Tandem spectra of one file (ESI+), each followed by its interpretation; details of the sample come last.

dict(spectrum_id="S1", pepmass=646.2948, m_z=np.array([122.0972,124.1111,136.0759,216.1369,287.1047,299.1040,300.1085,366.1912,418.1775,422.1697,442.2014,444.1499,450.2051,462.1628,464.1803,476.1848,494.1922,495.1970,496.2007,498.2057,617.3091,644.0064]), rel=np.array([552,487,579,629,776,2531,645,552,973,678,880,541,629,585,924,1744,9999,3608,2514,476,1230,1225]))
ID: No annotation. tR 5.4 min.

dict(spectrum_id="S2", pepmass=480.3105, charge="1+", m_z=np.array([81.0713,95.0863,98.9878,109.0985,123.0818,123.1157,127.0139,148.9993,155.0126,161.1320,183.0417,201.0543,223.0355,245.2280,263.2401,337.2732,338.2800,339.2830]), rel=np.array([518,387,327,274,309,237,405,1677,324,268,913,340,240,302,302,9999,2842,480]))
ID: Composition C23H47NO7P+; not identified further. Class: Glycerophospholipids. tR 7.5 min.
Assigned peaks: m/z 338.2800 C17H41NO3P+; m/z 337.2732 C21H37O3+; m/z 183.0417 C5H12O5P+; m/z 148.9993 C4H6O4P+

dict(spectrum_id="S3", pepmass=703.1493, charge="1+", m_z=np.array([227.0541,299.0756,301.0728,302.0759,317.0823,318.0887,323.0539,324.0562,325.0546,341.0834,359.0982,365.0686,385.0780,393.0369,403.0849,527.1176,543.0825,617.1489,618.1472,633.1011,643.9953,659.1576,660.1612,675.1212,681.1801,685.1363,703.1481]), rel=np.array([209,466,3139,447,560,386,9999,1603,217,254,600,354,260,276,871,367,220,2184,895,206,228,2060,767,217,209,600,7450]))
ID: C30H32NaO18+; most likely C30H32O18 as [M+Na]+. No structure assigned. tR 4.3 min.
Candidates for C30H32O18 [M+Na]+, with the chance of each: 14% COc1ccc(-c2cc(=O)c3c(O)cc(OC4OC(COC(=O)CC(=O)O)C(O)C(O)C4OC4OCC(O)(CO)C4O)cc3o2)cc1O (in silico); 11% Chrysoeriol 7-O-(6''-malonyl-apiosyl-glucoside), COc1cc(-c2cc(=O)c3c(O)cc(OC4OC(COC(=O)CC(=O)O)C(O)C(O)C4OC4OCC(O)(CO)C4O)cc3o2)ccc1O; 75% none of these
Assigned peaks: m/z 703.1481 C30H32NaO18+ (precursor); m/z 685.1363 C30H30NaO17+ (H2O lost); m/z 659.1576 C29H32NaO16+ (CO2 lost); m/z 359.0982 C15H19O10+

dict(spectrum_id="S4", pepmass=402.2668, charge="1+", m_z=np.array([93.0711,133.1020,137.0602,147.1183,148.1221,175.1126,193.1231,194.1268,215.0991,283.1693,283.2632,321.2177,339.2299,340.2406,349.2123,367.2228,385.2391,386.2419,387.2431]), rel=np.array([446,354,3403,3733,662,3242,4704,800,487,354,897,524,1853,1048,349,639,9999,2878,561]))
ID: C24H36NO4+; most likely C24H32O4 as [M+NH4]+. No structure assigned. tR 7.3 min.
Assigned peaks: m/z 385.2391 C24H33O4+ (NH3 lost); m/z 340.2406 C23H32O2+•; m/z 339.2299 C23H31O2+ (CH5NO2 lost); m/z 193.1231 C12H17O2+; m/z 175.1126 C12H15O+; m/z 137.0602 C8H9O2+

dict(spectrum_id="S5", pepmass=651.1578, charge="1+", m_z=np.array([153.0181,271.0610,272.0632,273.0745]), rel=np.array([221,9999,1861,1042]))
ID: Composition C29H31O17+; not identified further. tR 4.2 min.
Candidates for C29H30O17 [M+H]+, with the chance of each: 9% CC(=O)OCC1OC(Oc2cc(O)c3c(=O)c(-c4ccc(O)cc4)coc3c2)C(O)C(O)C1OC1OC(C(=O)O)C(O)C(O)C1O (in silico); 4% Malonylapiin, O=C(O)CC(=O)OCC1OC(Oc2cc(O)c3c(=O)cc(-c4ccc(O)cc4)oc3c2)C(OC2OCC(O)(CO)C2O)C(O)C1O; 87% none of these
Assigned peaks: m/z 273.0745 C15H13O5+; m/z 271.0610 C15H11O5+

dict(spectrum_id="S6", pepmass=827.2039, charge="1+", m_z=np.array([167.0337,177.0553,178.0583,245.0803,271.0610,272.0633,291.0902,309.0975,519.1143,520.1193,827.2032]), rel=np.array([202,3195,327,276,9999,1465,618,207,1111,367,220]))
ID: Composition C39H39O20+; not identified further. tR 4.6 min.
Assigned peaks: m/z 827.2032 C39H39O20+ (precursor); m/z 519.1143 C24H23O13+; m/z 271.0610 C15H11O5+; m/z 177.0553 C10H9O3+

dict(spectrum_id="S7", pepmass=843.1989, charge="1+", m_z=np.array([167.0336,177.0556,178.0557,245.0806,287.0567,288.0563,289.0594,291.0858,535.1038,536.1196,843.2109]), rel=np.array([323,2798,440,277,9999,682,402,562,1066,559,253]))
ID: C39H39O21+; most likely C39H39O21 as [M]+. No structure assigned. Class: Flavonoids. tR 4.4 min.
Candidates for C39H39O21 [M]+, with the chance of each: 12% Malonylshisonin, O=C(O)CC(=O)OCC1OC(Oc2cc(O)cc3[o+]c(-c4ccc(O)c(O)c4)c(OC4OC(COC(=O)C=Cc5ccc(O)cc5)C(O)C(O)C4O)cc23)C(O)C(O)C1O; 88% none of these
Assigned peaks: m/z 291.0858 C15H15O6+; m/z 287.0567 C15H11O6+; m/z 177.0556 C10H9O3+

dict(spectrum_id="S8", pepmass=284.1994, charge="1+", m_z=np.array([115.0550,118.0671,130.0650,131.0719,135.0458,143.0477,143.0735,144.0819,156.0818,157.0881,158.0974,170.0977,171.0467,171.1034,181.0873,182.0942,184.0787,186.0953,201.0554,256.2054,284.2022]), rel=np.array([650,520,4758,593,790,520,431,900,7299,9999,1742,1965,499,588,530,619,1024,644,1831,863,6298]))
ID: C19H26NO+; most likely C19H25NO as [M+H]+. No structure assigned. tR 7.0 min.
Assigned peaks: m/z 284.2022 C19H26NO+ (precursor); m/z 256.2054 C18H26N+ (CO lost); m/z 158.0974 C11H12N+; m/z 157.0881 C11H11N+•; m/z 156.0818 C11H10N+; m/z 130.0650 C9H8N+; m/z 115.0550 C9H7+

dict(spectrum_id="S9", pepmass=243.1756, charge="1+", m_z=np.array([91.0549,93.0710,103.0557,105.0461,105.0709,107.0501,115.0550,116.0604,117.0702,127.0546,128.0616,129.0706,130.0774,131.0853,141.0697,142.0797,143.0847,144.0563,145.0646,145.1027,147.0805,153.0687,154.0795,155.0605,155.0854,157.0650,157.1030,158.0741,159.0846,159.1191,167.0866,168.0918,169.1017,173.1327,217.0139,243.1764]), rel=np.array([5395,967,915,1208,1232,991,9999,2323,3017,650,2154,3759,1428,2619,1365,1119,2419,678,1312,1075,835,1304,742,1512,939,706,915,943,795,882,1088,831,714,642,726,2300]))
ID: Composition C17H23O+; not identified further. tR 7.0 min.
Candidates for C17H24O2 [M+H-H2O]+, with the chance of each: 12% falcarindiol, C=CC(O)C#CC#CC(O)C=CCCCCCCC; 88% none of these
Assigned peaks: m/z 243.1764 C17H23O+ (precursor); m/z 173.1327 C13H17+ (C4H6O lost); m/z 169.1017 C13H13+ (C4H10O lost); m/z 157.0650 C11H9O+ (C6H14 lost); m/z 155.0854 C12H11+ (C5H12O lost); m/z 147.0805 C10H11O+ (C7H12 lost); m/z 145.0646 C10H9O+ (C7H14 lost); m/z 143.0847 C11H11+; m/z 141.0697 C11H9+; m/z 131.0853 C10H11+; m/z 130.0774 C10H10+•; m/z 129.0706 C10H9+; m/z 128.0616 C10H8+•; m/z 127.0546 C10H7+; m/z 117.0702 C9H9+; m/z 115.0550 C9H7+; m/z 107.0501 C7H7O+; m/z 105.0709 C8H9+; m/z 91.0549 C7H7+

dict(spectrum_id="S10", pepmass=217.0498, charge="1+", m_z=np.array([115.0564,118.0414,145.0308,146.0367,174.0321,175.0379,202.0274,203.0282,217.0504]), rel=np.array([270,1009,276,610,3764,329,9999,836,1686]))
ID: [M+H]+, C12H8O4, COc1c2ccoc2cc2oc(=O)ccc12, Bergapten [level 2]. Compound class: Coumarins and derivatives. tR 5.2 min.
Assigned peaks: m/z 217.0504 C12H9O4+ (precursor); m/z 202.0274 C11H6O4+•; m/z 174.0321 C10H6O3+•; m/z 118.0414 C8H6O+•

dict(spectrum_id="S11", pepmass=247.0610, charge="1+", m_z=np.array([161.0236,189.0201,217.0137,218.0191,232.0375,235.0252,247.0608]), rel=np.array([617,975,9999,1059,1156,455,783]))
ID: Putatively Isopimpinellin (C13H10O5, [M+H]+): COc1c2ccoc2c(OC)c2oc(=O)ccc12. Compound class: Phenylpropanoids and polyketides > Coumarins and derivatives. tR 5.2 min.
Assigned peaks: m/z 247.0608 C13H11O5+ (precursor); m/z 232.0375 C12H8O5+•; m/z 161.0236 C9H5O3+ (C4H6O2 lost)

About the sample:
Source given for the study: food metagenome
MS platform: maXis
Sample: material: celery, stalk; method: dilution 1x
Project: GFOP - subsets - Qemistree
Accession: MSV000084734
